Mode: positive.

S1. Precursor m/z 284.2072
89.060	100	C4H9O2+ loss of C8H21NO4
107.071	9	C4H11O3+ loss of C8H19NO3
133.086	92	C6H13O3+ loss of C6H17NO3
151.097	9	C6H15O4+ loss of C6H15NO2
177.112	8
195.123	8	C8H19O5+ loss of C4H11NO
220.097	6
224.092	6
238.107	9
239.150	44	C10H23O6+ loss of C2H7N
248.091	6
248.165	11
266.066	6
266.102	11
266.175	18
Result: C12H30NO6+; most likely C12H26O6 as [M+NH4]+. No structure assigned. Confidence 0.90. tR 2.8 min.
Structure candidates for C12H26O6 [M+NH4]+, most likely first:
- 0.41 3,6,9,12,15-Pentaoxaheptadecan-1-ol, CCOCCOCCOCCOCCOCCO
- 0.59 other

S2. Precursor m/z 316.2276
176.108	1	C11H14NO+ loss of C9H16O
227.053	1
229.183	3	C16H23N+•
316.227	100	C20H30NO2+ precursor
Result: The ion is C20H30NO2+. Confidence 0.96. tR 0.8 min.

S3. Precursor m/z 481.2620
419.227	1
437.236	1	C18H38NaO10+ loss of C2H4O
481.263	100	C20H42NaO11+ precursor
Result: C20H42O11, seen as [M+Na]+; assigned to decaethylene glycol, OCCOCCOCCOCCOCCOCCOCCOCCOCCOCCO. Class: Organooxygen compounds. Confidence 1.00. tR 6.0 min.
Structure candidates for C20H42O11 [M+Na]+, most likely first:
- 1.00 decaethylene glycol, OCCOCCOCCOCCOCCOCCOCCOCCOCCOCCO
- 0.00 other

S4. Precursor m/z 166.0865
120.081	100	C8H10N+ loss of CH2O2
131.049	4	C9H7O+ loss of H2O + NH3
138.055	6	C7H8NO2+ loss of C2H4
138.092	6	C8H12NO+ loss of CO
166.086	39	C9H12NO2+ precursor
Result: The ion is C9H12NO2+. Confidence 1.00. tR 1.3 min.

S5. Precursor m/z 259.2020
100.112	100	C6H14N+ loss of C7H13NO3
117.139	13	C6H17N2+ loss of C7H10O3
129.055	8	C6H9O3+ loss of C7H18N2
142.032	11
209.165	31	C12H21N2O+ loss of CH6O2
210.149	9	C12H20NO2+ loss of CH7NO
217.119	4
227.176	20	C12H23N2O2+ loss of CH4O
242.175	4	C13H24NO3+ loss of NH3
259.202	93	C13H27N2O3+ precursor
Result: C13H27N2O3+; most likely C13H26N2O3 as [M+H]+. No structure assigned. Class: Fatty Acyls. Confidence 0.96. tR 3.3 min.
Structure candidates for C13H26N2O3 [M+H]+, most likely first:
- 0.45 methyl 6-(6-aminohexylamino)-6-oxohexanoate, COC(=O)CCCCC(=O)NCCCCCCN
- 0.18 7-(6-aminohexylamino)-7-oxoheptanoic acid, NCCCCCCNC(=O)CCCCCC(=O)O
- 0.37 other

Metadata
Source given for the study: environmental samples
Mass spectrometer: Q Exactive
Study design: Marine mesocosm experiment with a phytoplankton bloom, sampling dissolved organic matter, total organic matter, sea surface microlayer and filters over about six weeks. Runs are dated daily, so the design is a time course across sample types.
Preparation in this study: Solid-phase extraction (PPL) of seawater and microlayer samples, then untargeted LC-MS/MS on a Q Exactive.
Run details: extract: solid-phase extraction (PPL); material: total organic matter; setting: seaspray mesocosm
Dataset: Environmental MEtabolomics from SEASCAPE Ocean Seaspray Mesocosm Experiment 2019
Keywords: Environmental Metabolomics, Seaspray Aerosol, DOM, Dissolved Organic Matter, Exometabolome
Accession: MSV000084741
